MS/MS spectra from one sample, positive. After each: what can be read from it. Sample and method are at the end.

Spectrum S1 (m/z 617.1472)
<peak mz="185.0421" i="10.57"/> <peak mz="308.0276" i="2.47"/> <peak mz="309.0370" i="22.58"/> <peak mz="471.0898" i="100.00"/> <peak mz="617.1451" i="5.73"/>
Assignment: Kaempferol-3-O-glucoside-7-O-rhamnoside, CC1OC(Oc2cc(O)c3c(=O)c(OC4OC(CO)C(O)C(O)C4O)c(-c4ccc(O)cc4)oc3c2)C(O)C(O)C1O or a close isomer (C27H30O15, [M+Na]+). Observed at 284 s.
Assigned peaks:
- 185.0421 = C6H10NaO5+
- 309.0370 = C15H10NaO6+
- 471.0898 = C21H20NaO11+
- 617.1451 = precursor
Chance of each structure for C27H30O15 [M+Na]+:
- Kaempferol-3-O-glucoside-7-O-rhamnoside, CC1OC(Oc2cc(O)c3c(=O)c(OC4OC(CO)C(O)C(O)C4O)c(-c4ccc(O)cc4)oc3c2)C(O)C(O)C1O 31%
- kaempferol 3-O-rhamnoside-7-O-glucoside, CC1OC(Oc2c(-c3ccc(O)cc3)oc3cc(OC4OC(CO)C(O)C(O)C4O)cc(O)c3c2=O)C(O)C(O)C1O 11%
- CC1OC(Oc2cc(O)cc3oc(-c4ccc(O)cc4)c(OC4OC(CO)C(O)C(O)C4O)c(=O)c23)C(O)C(O)C1O 3%
- other 55%

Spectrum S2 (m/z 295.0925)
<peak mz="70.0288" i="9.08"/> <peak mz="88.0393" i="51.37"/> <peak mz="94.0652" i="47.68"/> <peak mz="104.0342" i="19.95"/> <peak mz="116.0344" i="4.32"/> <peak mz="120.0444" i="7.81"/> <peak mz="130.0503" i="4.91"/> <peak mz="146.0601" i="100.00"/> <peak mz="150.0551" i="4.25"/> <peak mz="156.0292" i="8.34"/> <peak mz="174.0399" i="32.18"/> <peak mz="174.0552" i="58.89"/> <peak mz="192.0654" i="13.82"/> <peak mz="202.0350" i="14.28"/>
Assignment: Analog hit: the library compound | CC(=O)NC(CC(=O)c1ccccc1N)C(=O)O | [M+H]+ | delta +43.9898 | +CO2. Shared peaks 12, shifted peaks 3. Ion C13H15N2O6+, neutral C13H14N2O6. Probably a carboxyl group added; the site is not known. Observed at 277 s.
Assigned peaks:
- 70.0288 = C3H4NO+
- 88.0393 = C3H6NO2+
- 94.0652 = C6H8N+
- 104.0342 = C3H6NO3+
- 116.0344 = C4H6NO3+
- 120.0444 = C7H6NO+
- 130.0503 = C5H8NO3+
- 146.0601 = C9H8NO+
- 150.0551 = C8H8NO2+
- 174.0399 = C6H8NO5+
- 174.0552 = C10H8NO2+
- 192.0654 = C10H10NO3+
- 202.0350 = C7H8NO6+

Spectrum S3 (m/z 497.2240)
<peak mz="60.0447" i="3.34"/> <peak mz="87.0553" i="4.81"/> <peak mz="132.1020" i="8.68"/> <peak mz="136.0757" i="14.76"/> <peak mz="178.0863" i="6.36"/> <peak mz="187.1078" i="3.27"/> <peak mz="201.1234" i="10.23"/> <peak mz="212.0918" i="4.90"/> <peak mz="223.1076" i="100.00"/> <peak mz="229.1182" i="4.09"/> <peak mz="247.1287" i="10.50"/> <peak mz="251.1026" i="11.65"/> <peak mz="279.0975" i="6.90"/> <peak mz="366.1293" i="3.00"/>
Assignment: Likely formula C22H32N4O9 ([M+H]+, ion C22H33N4O9+). Likely class: Polypeptides. Observed at 251 s.
Assigned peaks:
- 87.0553 = C3H7N2O+
- 132.1020 = C6H14NO2+
- 136.0757 = C8H10NO+
- 178.0863 = C10H12NO2+
- 201.1234 = C9H17N2O3+
- 212.0918 = C10H14NO4+
- 223.1076 = C11H15N2O3+
- 229.1182 = C10H17N2O4+
- 247.1287 = C10H19N2O5+
- 251.1026 = C12H15N2O4+
- 279.0975 = C13H15N2O5+

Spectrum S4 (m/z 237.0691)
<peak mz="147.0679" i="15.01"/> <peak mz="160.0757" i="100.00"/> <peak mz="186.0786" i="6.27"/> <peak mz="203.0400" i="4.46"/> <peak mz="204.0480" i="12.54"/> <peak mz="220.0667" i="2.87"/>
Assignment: Likely formula C11H12N2O2S ([M+H]+, ion C11H13N2O2S+). Observed at 258 s.
Assigned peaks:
- 147.0679 = C9H9NO+•
- 160.0757 = C10H10NO+

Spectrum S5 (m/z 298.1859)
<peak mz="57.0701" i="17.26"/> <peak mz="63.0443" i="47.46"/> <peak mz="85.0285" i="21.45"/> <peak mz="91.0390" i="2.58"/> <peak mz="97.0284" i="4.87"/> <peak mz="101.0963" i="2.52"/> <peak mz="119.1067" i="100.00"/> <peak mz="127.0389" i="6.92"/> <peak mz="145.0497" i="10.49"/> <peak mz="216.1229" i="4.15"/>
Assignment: Likely formula C12H24O7 ([M+NH4]+, ion C12H28NO7+). Observed at 254 s.
Assigned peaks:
- 57.0701 = C4H9+
- 63.0443 = C2H7O2+
- 85.0285 = C4H5O2+
- 97.0284 = C5H5O2+
- 119.1067 = C6H15O2+
- 127.0389 = C6H7O3+
- 145.0497 = C6H9O4+
- 216.1229 = C10H18NO4+
Chance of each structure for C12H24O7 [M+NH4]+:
- 2-(2-butoxyethoxy)-6-(hydroxymethyl)oxane-3,4,5-triol, CCCCOCCOC1OC(CO)C(O)C(O)C1O (in silico) 19%
- other 81%

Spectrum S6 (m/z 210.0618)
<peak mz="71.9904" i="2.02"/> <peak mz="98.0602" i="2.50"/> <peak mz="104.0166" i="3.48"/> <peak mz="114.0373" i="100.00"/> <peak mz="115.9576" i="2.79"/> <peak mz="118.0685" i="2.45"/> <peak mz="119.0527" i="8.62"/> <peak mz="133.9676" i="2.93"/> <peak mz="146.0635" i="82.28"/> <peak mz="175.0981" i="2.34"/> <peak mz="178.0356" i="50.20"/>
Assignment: Likely formula C7H15NO2S2 ([M+H]+, ion C7H16NO2S2+). Observed at 270 s.
Assigned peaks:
- 114.0373 = C5H8NS+
- 119.0527 = C5H11OS+
- 146.0635 = C6H12NOS+
- 178.0356 = C6H12NOS2+

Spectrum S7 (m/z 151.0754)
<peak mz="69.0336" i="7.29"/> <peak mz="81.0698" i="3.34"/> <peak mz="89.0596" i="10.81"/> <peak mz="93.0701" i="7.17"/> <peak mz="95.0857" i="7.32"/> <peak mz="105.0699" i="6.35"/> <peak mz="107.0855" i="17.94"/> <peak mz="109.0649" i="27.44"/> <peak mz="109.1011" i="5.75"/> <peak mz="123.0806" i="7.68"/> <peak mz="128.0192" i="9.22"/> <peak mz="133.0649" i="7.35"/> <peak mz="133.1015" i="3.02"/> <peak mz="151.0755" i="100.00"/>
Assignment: The ion is C9H11O2+. Observed at 275 s.
Assigned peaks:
- 69.0336 = C4H5O+
- 81.0698 = C6H9+
- 93.0701 = C7H9+
- 95.0857 = C7H11+
- 105.0699 = C8H9+
- 107.0855 = C8H11+
- 109.0649 = C7H9O+
- 123.0806 = C8H11O+
- 133.0649 = C9H9O+
- 151.0755 = precursor

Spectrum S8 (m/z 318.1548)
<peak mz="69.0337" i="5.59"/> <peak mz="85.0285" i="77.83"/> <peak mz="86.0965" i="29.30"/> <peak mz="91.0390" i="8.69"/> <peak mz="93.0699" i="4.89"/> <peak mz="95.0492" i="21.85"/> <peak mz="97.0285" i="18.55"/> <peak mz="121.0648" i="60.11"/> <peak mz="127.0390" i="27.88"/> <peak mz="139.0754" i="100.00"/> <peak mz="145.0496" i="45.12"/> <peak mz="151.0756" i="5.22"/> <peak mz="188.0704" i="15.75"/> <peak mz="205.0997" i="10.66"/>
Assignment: The ion is C14H24NO7+. Observed at 276 s.
Assigned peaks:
- 69.0337 = C4H5O+
- 85.0285 = C4H5O2+
- 91.0390 = C3H7O3+
- 93.0699 = C7H9+
- 95.0492 = C6H7O+
- 97.0285 = C5H5O2+
- 121.0648 = C8H9O+
- 127.0390 = C6H7O3+
- 139.0754 = C8H11O2+
- 145.0496 = C6H9O4+
- 151.0756 = C9H11O2+
- 188.0704 = C11H10NO2+

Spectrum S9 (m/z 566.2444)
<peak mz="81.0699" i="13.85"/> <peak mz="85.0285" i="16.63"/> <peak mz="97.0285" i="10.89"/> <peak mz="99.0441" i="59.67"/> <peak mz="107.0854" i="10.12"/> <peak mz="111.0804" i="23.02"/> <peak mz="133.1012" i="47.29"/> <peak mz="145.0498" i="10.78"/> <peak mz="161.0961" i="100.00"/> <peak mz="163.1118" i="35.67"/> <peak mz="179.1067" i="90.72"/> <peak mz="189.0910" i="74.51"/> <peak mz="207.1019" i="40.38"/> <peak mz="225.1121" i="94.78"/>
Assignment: Likely formula C24H36O14 ([M+NH4]+, ion C24H40NO14+). Observed at 284 s.
Assigned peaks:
- 81.0699 = C6H9+
- 85.0285 = C4H5O2+
- 97.0285 = C5H5O2+
- 99.0441 = C5H7O2+
- 107.0854 = C8H11+
- 111.0804 = C7H11O+
- 133.1012 = C10H13+
- 145.0498 = C6H9O4+
- 161.0961 = C11H13O+
- 163.1118 = C11H15O+
- 179.1067 = C11H15O2+
- 189.0910 = C12H13O2+
- 207.1019 = C12H15O3+
- 225.1121 = C12H17O4+

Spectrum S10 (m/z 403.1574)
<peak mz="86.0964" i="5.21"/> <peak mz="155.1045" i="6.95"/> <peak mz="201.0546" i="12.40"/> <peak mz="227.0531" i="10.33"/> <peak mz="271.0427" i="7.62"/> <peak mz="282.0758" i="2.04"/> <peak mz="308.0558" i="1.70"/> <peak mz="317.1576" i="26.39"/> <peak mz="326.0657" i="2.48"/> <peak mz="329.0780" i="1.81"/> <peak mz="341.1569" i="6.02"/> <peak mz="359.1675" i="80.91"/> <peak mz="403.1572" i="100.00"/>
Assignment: Likely formula C16H28O10 ([M+Na]+, ion C16H28NaO10+). Observed at 267 s.
Assigned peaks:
- 155.1045 = C7H16NaO2+
- 201.0546 = C12H9O3+
- 227.0531 = C8H12NaO6+
- 271.0427 = C9H12NaO8+
- 317.1576 = C13H26NaO7+
- 341.1569 = C15H26NaO7+
- 359.1675 = C15H28NaO8+
- 403.1572 = precursor

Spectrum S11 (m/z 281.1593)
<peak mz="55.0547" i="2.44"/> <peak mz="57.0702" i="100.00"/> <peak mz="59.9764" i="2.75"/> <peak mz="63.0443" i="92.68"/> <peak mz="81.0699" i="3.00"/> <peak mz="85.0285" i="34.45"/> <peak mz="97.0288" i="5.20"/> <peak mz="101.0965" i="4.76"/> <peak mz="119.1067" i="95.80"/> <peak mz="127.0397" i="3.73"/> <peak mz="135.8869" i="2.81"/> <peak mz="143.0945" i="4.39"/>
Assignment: Likely formula C12H24O7 ([M+H]+, ion C12H25O7+). Likely class: Organooxygen compounds. Observed at 255 s.
Assigned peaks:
- 57.0702 = C4H9+
- 63.0443 = C2H7O2+
- 85.0285 = C4H5O2+
- 97.0288 = C5H5O2+
- 101.0965 = C6H13O+
- 119.1067 = C6H15O2+
Chance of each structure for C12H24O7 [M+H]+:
- 2-(2-butoxyethoxy)-6-(hydroxymethyl)oxane-3,4,5-triol, CCCCOCCOC1OC(CO)C(O)C(O)C1O (in silico) 22%
- other 78%

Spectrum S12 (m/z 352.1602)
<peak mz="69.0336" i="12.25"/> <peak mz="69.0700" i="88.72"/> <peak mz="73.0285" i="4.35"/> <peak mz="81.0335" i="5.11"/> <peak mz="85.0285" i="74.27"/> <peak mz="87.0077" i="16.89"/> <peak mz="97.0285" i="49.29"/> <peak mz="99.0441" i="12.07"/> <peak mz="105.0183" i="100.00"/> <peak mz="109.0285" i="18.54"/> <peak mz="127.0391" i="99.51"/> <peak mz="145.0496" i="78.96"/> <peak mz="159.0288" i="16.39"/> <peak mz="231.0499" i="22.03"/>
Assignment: Likely formula C14H22O9 ([M+NH4]+, ion C14H26NO9+). Observed at 277 s.
Assigned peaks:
- 69.0336 = C4H5O+
- 69.0700 = C5H9+
- 73.0285 = C3H5O2+
- 81.0335 = C5H5O+
- 85.0285 = C4H5O2+
- 87.0077 = C3H3O3+
- 97.0285 = C5H5O2+
- 99.0441 = C5H7O2+
- 105.0183 = C3H5O4+
- 109.0285 = C6H5O2+
- 127.0391 = C6H7O3+
- 145.0496 = C6H9O4+
- 159.0288 = C6H7O5+
Chance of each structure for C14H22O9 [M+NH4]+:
- CC(C)=CCOC1OC(COC(=O)CC(=O)O)C(O)C(O)C1O (in silico) 10%
- C=CC(C)(C)OC1OC(COC(=O)CC(=O)O)C(O)C(O)C1O (in silico) 4%
- other 86%

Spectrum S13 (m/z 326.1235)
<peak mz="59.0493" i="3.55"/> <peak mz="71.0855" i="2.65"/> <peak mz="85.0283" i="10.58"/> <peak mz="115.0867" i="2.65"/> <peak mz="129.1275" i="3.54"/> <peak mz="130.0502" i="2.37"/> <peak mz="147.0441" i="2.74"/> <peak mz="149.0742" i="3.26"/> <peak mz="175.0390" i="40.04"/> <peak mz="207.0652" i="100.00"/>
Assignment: The ion is C15H20NO7+. Observed at 278 s.
Assigned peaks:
- 85.0283 = C4H5O2+
- 175.0390 = C10H7O3+
- 207.0652 = C11H11O4+

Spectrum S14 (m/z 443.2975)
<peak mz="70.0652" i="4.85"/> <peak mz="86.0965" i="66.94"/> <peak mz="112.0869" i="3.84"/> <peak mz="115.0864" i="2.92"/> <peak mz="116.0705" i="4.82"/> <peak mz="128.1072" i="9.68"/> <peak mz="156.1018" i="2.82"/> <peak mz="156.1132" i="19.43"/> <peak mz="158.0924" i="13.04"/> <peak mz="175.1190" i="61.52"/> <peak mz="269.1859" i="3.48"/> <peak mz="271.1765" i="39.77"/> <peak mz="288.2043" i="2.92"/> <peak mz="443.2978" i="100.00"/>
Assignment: Likely formula C20H38N6O5 ([M+H]+, ion C20H39N6O5+). Observed at 262 s.
Assigned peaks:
- 70.0652 = C4H8N+
- 86.0965 = C5H12N+
- 112.0869 = C5H10N3+
- 115.0864 = C5H11N2O+
- 116.0705 = C5H10NO2+
- 128.1072 = C7H14NO+
- 156.1018 = C8H14NO2+
- 156.1132 = C7H14N3O+
- 158.0924 = C6H12N3O2+
- 175.1190 = C6H15N4O2+
- 269.1859 = C14H25N2O3+
- 271.1765 = C12H23N4O3+
- 443.2978 = precursor
Chance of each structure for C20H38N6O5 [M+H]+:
- Leupeptin acid, CC(=O)NC(CC(C)C)C(=O)NC(CC(C)C)C(=O)NC(CCCN=C(N)N)C(=O)O 30%
- other 70%

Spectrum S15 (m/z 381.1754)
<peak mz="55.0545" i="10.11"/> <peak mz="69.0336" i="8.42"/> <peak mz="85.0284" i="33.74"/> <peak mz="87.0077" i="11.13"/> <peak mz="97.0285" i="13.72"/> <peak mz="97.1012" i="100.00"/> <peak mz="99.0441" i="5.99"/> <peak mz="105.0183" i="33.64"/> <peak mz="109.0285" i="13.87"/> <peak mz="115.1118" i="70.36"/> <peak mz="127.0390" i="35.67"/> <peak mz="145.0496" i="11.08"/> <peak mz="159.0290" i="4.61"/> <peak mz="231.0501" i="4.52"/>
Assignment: Likely formula C16H28O10 ([M+H]+, ion C16H29O10+). Observed at 266 s.
Assigned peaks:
- 55.0545 = C4H7+
- 69.0336 = C4H5O+
- 85.0284 = C4H5O2+
- 87.0077 = C3H3O3+
- 97.0285 = C5H5O2+
- 97.1012 = C7H13+
- 99.0441 = C5H7O2+
- 105.0183 = C3H5O4+
- 109.0285 = C6H5O2+
- 115.1118 = C7H15O+
- 127.0390 = C6H7O3+
- 145.0496 = C6H9O4+
- 159.0290 = C6H7O5+

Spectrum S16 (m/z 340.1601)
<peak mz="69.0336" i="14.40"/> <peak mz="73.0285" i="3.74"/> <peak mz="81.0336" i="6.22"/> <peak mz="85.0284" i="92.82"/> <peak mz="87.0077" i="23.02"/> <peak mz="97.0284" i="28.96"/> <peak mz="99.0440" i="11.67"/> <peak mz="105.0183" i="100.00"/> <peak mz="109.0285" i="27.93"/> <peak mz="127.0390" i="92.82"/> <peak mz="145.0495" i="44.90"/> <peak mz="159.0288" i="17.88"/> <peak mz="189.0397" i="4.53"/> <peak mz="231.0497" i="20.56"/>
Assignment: Likely formula C13H22O9 ([M+NH4]+, ion C13H26NO9+). Observed at 265 s.
Assigned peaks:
- 69.0336 = C4H5O+
- 81.0336 = C5H5O+
- 85.0284 = C4H5O2+
- 87.0077 = C3H3O3+
- 97.0284 = C5H5O2+
- 99.0440 = C5H7O2+
- 105.0183 = C3H5O4+
- 109.0285 = C6H5O2+
- 127.0390 = C6H7O3+
- 145.0495 = C6H9O4+
- 159.0288 = C6H7O5+
Chance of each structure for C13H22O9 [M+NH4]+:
- CCCCOC1OC(COC(=O)CC(=O)O)C(O)C(O)C1O (in silico) 11%
- CC(C)COC1OC(COC(=O)CC(=O)O)C(O)C(O)C1O (in silico) 3%
- other 86%

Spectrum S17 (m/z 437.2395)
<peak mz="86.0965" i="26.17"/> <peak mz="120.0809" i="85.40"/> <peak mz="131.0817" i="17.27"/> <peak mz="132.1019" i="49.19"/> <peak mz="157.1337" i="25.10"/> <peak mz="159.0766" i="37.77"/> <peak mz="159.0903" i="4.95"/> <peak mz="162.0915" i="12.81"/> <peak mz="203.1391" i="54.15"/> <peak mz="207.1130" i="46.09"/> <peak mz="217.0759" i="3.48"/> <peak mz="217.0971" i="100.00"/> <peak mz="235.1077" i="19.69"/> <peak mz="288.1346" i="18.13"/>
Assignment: Likely formula C21H32N4O6 ([M+H]+, ion C21H33N4O6+). Likely class: Polypeptides. Observed at 267 s.
Assigned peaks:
- 86.0965 = C5H12N+
- 120.0809 = C8H10N+
- 131.0817 = C5H11N2O2+
- 132.1019 = C6H14NO2+
- 157.1337 = C8H17N2O+
- 159.0766 = C6H11N2O3+
- 162.0915 = C10H12NO+
- 203.1391 = C9H19N2O3+
- 207.1130 = C11H15N2O2+
- 217.0971 = C12H13N2O2+
- 235.1077 = C12H15N2O3+
- 288.1346 = C15H18N3O3+

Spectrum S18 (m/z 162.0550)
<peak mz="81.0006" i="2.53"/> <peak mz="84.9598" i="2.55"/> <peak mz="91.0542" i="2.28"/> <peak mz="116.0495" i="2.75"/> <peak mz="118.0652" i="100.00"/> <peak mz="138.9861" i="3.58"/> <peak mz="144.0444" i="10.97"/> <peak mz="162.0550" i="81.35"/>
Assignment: [M+H]+ of Indole-3-carboxylic acid (C9H7NO2); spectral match. O=C(O)c1c[nH]c2ccccc12. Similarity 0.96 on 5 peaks. Observed at 270 s.
Assigned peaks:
- 91.0542 = C7H7+
- 116.0495 = C8H6N+
- 118.0652 = C8H8N+
- 144.0444 = C9H6NO+
- 162.0550 = precursor

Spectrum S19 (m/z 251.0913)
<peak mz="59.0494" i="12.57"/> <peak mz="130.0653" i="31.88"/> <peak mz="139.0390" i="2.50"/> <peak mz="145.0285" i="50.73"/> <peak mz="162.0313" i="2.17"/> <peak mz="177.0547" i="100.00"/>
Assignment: The ion is C13H15O5+. Observed at 272 s.
Assigned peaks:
- 59.0494 = C3H7O+
- 145.0285 = C9H5O2+
- 177.0547 = C10H9O3+
Chance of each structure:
- COc1cc(C=CC(=O)OCC2CO2)ccc1O as [M+H]+ 17%
- 1-feruloyl-glycerol, COc1cc(C=CC(=O)OCC(O)CO)ccc1O as [M+H-H2O]+ 16%
- other 67%

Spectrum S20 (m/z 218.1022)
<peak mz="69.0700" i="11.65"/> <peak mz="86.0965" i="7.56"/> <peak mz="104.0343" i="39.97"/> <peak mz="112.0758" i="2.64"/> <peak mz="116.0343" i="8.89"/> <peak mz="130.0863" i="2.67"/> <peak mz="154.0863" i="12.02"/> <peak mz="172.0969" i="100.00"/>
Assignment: Likely formula C9H15NO5 ([M+H]+, ion C9H16NO5+). Observed at 261 s.
Assigned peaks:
- 69.0700 = C5H9+
- 86.0965 = C5H12N+
- 104.0343 = C3H6NO3+
- 116.0343 = C4H6NO3+
- 154.0863 = C8H12NO2+
- 172.0969 = C8H14NO3+
Chance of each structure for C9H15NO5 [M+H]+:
- 2-[(2-carboxyacetyl)amino]-3-methylpentanoic acid, CCC(C)C(NC(=O)CC(=O)O)C(=O)O (in silico) 19%
- other 81%

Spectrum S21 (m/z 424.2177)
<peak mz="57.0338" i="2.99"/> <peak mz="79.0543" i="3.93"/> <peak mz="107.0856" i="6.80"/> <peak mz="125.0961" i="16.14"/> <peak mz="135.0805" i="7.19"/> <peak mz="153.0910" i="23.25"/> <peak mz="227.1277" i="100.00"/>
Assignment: Likely formula C18H30O10 ([M+NH4]+, ion C18H34NO10+). Observed at 272 s.
Assigned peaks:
- 107.0856 = C8H11+
- 125.0961 = C8H13O+
- 135.0805 = C9H11O+
- 153.0910 = C9H13O2+
- 227.1277 = C12H19O4+

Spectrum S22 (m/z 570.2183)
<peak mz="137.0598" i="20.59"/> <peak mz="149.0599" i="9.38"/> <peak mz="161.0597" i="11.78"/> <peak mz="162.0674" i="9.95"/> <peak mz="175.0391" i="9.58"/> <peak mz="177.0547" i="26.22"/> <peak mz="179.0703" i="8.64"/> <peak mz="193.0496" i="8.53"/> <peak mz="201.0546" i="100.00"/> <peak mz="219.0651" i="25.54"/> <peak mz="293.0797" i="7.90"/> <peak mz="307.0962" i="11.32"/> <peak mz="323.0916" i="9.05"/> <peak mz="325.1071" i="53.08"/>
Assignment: Likely formula C26H32O13 ([M+NH4]+, ion C26H36NO13+). Observed at 272 s.
Assigned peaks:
- 137.0598 = C8H9O2+
- 149.0599 = C9H9O2+
- 161.0597 = C10H9O2+
- 175.0391 = C10H7O3+
- 177.0547 = C10H9O3+
- 179.0703 = C10H11O3+
- 193.0496 = C10H9O4+
- 201.0546 = C12H9O3+
- 219.0651 = C12H11O4+
- 307.0962 = C19H15O4+
Chance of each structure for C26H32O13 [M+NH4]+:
- COc1cc(C=CC(=O)O)ccc1OC(CO)C(O)c1ccc(OC2OC(CO)C(O)C(O)C2O)c(OC)c1 8%
- COc1cc(C(OC2OC(CO)C(O)C(O)C2O)C(CO)Oc2ccc(C=CC(=O)O)cc2OC)ccc1O (in silico) 5%
- other 87%

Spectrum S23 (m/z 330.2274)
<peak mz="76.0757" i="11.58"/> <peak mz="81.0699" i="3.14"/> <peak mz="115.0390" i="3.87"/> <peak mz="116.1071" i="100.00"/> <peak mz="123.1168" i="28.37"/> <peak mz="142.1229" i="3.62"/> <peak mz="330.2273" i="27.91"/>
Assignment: Likely formula C17H31NO5 ([M+H]+, ion C17H32NO5+). Observed at 258 s.
Assigned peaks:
- 76.0757 = C3H10NO+
- 116.1071 = C6H14NO+
- 123.1168 = C9H15+
- 330.2273 = precursor
Chance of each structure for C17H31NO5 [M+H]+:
- COCCN1C(C)(C)CC(OC(=O)CCCC(=O)O)CC1(C)C (in silico) 9%
- COCCN1C(C)(C)CC(OC(=O)CCC(=O)OC)CC1(C)C (in silico) 6%
- other 85%

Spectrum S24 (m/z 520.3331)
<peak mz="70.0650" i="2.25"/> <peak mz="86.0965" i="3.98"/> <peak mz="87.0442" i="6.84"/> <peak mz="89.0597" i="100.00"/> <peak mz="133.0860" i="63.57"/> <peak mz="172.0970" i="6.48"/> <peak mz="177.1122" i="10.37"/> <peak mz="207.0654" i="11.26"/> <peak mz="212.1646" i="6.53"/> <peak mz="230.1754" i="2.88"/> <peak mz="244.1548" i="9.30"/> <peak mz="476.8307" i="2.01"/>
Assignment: undecaethylene glycol, OCCOCCOCCOCCOCCOCCOCCOCCOCCOCCOCCO; C22H46O12, [M+NH4]+. No standard was run. Observed at 275 s.
Assigned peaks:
- 87.0442 = C4H7O2+
- 89.0597 = C4H9O2+ (piece *CCOCCO)
- 133.0860 = C6H13O3+ (piece *CCOCCOCCO)
- 172.0970 = C8H14NO3+
- 177.1122 = C8H17O4+ (piece *CCOCCOCCOCCO)
- 207.0654 = C11H11O4+
- 212.1646 = C12H22NO2+
- 244.1548 = C12H22NO4+
Chance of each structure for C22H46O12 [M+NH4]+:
- undecaethylene glycol, OCCOCCOCCOCCOCCOCCOCCOCCOCCOCCOCCO 93%
- other 7%

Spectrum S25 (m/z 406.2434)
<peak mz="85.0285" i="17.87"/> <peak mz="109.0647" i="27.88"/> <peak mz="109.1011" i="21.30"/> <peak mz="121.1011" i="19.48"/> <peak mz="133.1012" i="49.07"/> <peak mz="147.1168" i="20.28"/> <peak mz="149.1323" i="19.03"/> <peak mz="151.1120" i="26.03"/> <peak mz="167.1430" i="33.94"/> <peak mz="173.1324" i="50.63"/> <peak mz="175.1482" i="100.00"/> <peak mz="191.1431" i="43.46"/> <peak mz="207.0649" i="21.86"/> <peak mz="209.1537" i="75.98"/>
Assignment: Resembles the [M+NH4]+ spectrum of a known compound (CC(O)C=CC1C(C)C(OC2OC(CO)C(O)C(O)C2O)C(O)CC1(C)C, m/z 408.2592); the precursor differs by -H2. 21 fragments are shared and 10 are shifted. Likely C19H32O8, observed as [M+NH4]+. The scaffold is a hypothesis. Observed at 263 s.
Assigned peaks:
- 85.0285 = C4H5O2+
- 109.0647 = C7H9O+
- 109.1011 = C8H13+
- 121.1011 = C9H13+
- 133.1012 = C10H13+
- 147.1168 = C11H15+
- 149.1323 = C11H17+
- 151.1120 = C10H15O+
- 167.1430 = C11H19O+
- 173.1324 = C13H17+
- 175.1482 = C13H19+
- 191.1431 = C13H19O+
- 209.1537 = C13H21O2+

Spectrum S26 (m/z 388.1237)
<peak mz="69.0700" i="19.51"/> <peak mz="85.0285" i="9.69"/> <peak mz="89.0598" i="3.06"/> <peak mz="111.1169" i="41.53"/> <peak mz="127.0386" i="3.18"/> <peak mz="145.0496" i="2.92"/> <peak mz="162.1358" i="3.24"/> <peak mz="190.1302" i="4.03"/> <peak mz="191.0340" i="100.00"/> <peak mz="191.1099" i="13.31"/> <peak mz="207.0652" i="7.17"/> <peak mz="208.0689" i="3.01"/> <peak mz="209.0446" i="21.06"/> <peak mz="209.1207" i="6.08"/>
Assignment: Likely formula C16H18O10 ([M+NH4]+, ion C16H22NO10+). Observed at 269 s.
Assigned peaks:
- 69.0700 = C5H9+
- 85.0285 = C4H5O2+
- 111.1169 = C8H15+
- 191.0340 = C10H7O4+
- 207.0652 = C11H11O4+
- 209.0446 = C10H9O5+

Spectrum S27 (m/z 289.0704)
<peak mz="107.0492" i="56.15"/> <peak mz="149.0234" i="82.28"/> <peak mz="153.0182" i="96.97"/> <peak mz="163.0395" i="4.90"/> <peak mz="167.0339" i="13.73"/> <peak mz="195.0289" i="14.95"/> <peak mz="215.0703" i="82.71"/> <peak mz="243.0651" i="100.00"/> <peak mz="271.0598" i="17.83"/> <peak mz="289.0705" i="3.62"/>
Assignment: C15H12O6, seen as [M+H]+. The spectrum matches Dihydrokaempferol, O=C1c2c(O)cc(O)cc2OC(c2ccc(O)cc2)C1O (MSI level 2). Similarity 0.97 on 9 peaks. Observed at 262 s.
Assigned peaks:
- 107.0492 = C7H7O+
- 149.0234 = C8H5O3+
- 153.0182 = C7H5O4+
- 167.0339 = C8H7O4+
- 195.0289 = C9H7O5+ (piece *C1Oc2cc(O)cc(O)c2C(=O)C1O)
- 215.0703 = C13H11O3+
- 243.0651 = C14H11O4+
- 271.0598 = C15H11O5+
- 289.0705 = precursor

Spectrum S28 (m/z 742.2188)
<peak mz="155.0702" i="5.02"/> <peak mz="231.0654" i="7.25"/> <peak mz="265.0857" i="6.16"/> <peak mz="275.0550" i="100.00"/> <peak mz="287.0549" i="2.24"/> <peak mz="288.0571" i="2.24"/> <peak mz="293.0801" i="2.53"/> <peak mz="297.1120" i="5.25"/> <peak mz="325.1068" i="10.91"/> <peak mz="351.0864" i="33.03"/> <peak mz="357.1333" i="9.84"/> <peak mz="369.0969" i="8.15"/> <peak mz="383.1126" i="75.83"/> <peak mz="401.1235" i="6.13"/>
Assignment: Best ion formula, uncertain: C32H40NO19+. Observed at 277 s.
Assigned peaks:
- 155.0702 = C8H11O3+
- 231.0654 = C13H11O4+
- 265.0857 = C17H13O3+
- 275.0550 = C14H11O6+
- 297.1120 = C18H17O4+
- 325.1068 = C19H17O5+
- 351.0864 = C20H15O6+
- 357.1333 = C20H21O6+
- 369.0969 = C20H17O7+
- 383.1126 = C21H19O7+
- 401.1235 = C21H21O8+

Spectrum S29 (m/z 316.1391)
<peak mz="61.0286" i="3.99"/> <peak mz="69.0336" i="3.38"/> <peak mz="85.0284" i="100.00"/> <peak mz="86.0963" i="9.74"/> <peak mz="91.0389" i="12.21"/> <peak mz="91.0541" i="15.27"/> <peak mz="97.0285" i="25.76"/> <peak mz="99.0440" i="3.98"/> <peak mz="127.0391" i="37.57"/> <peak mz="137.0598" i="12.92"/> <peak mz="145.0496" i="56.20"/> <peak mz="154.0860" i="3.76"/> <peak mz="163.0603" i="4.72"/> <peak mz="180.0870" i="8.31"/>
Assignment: The ion is C14H22NO7+. Likely class: Organooxygen compounds. Observed at 271 s.
Assigned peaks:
- 85.0284 = C4H5O2+
- 91.0389 = C3H7O3+
- 91.0541 = C7H7+
- 97.0285 = C5H5O2+
- 127.0391 = C6H7O3+
- 137.0598 = C8H9O2+
- 145.0496 = C6H9O4+
- 163.0603 = C6H11O5+
- 180.0870 = C6H14NO5+

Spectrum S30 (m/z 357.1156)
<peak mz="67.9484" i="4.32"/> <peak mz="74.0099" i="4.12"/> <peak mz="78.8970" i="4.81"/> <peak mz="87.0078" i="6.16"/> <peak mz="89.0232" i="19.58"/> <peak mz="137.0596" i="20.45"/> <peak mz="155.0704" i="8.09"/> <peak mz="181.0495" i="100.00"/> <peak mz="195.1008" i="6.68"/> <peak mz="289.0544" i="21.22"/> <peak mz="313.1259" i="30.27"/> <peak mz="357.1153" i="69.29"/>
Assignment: Likely formula C14H22O9 ([M+Na]+, ion C14H22NaO9+). This ion alone may not settle the call. Observed at 278 s.
Assigned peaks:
- 87.0078 = C3H3O3+
- 89.0232 = C3H5O3+
- 137.0596 = C8H9O2+
- 155.0704 = C8H11O3+
- 181.0495 = C9H9O4+
- 195.1008 = C11H15O3+
- 313.1259 = C13H22NaO7+
- 357.1153 = precursor

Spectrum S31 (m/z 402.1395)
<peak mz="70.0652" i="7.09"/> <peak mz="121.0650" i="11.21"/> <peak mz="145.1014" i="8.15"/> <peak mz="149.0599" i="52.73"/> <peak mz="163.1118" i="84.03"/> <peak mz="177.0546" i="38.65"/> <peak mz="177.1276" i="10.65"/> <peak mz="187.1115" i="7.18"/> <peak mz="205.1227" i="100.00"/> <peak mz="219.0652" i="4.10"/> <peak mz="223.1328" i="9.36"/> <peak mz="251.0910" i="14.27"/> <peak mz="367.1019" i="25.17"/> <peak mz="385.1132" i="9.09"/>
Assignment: Best ion formula, uncertain: C17H24NO10+. Observed at 273 s.
Assigned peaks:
- 121.0650 = C8H9O+
- 145.1014 = C11H13+
- 149.0599 = C9H9O2+
- 163.1118 = C11H15O+
- 177.0546 = C10H9O3+
- 177.1276 = C12H17O+
- 187.1115 = C13H15O+
- 205.1227 = C13H17O2+
- 219.0652 = C12H11O4+
- 223.1328 = C13H19O3+
- 251.0910 = C13H15O5+
- 367.1019 = C17H19O9+
- 385.1132 = C17H21O10+

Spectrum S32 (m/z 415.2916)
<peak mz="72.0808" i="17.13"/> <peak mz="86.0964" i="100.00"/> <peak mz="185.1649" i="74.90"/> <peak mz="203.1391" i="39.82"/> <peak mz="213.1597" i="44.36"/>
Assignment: Likely formula C20H38N4O5 ([M+H]+, ion C20H39N4O5+). Observed at 271 s.
Assigned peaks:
- 72.0808 = C4H10N+
- 86.0964 = C5H12N+
- 185.1649 = C10H21N2O+
- 203.1391 = C9H19N2O3+
- 213.1597 = C11H21N2O2+

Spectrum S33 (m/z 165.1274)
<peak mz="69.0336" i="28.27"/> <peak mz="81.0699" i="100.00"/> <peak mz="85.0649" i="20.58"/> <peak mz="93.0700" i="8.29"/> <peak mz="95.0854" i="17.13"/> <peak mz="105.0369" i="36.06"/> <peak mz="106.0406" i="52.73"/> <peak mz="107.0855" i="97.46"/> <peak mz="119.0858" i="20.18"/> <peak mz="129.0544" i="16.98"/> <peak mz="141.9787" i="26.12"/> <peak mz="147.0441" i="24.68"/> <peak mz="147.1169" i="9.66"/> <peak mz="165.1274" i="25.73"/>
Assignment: The ion is C11H17O+. Observed at 285 s.
Assigned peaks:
- 69.0336 = C4H5O+
- 81.0699 = C6H9+
- 85.0649 = C5H9O+
- 93.0700 = C7H9+
- 95.0854 = C7H11+
- 107.0855 = C8H11+
- 119.0858 = C9H11+
- 147.1169 = C11H15+
- 165.1274 = precursor
Chance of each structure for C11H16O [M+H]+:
- 4,8-dimethylnona-3,5,7-trien-2-one, CC(=O)C=C(C)C=CC=C(C)C 5%
- CC(=O)C=CC=C(C)C=C(C)C (in silico) 3%
- 4,6-dimethylnona-3,5,7-trien-2-one, CC=CC(C)=CC(C)=CC(C)=O 3%
- other 89%

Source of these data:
Organism or sample type: Arabidopsis thaliana
Instrument: Q Exactive
Genotype: wild type (Columbia)
Dataset: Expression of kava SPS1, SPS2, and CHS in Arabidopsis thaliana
Keywords: kava, Piper methysticum
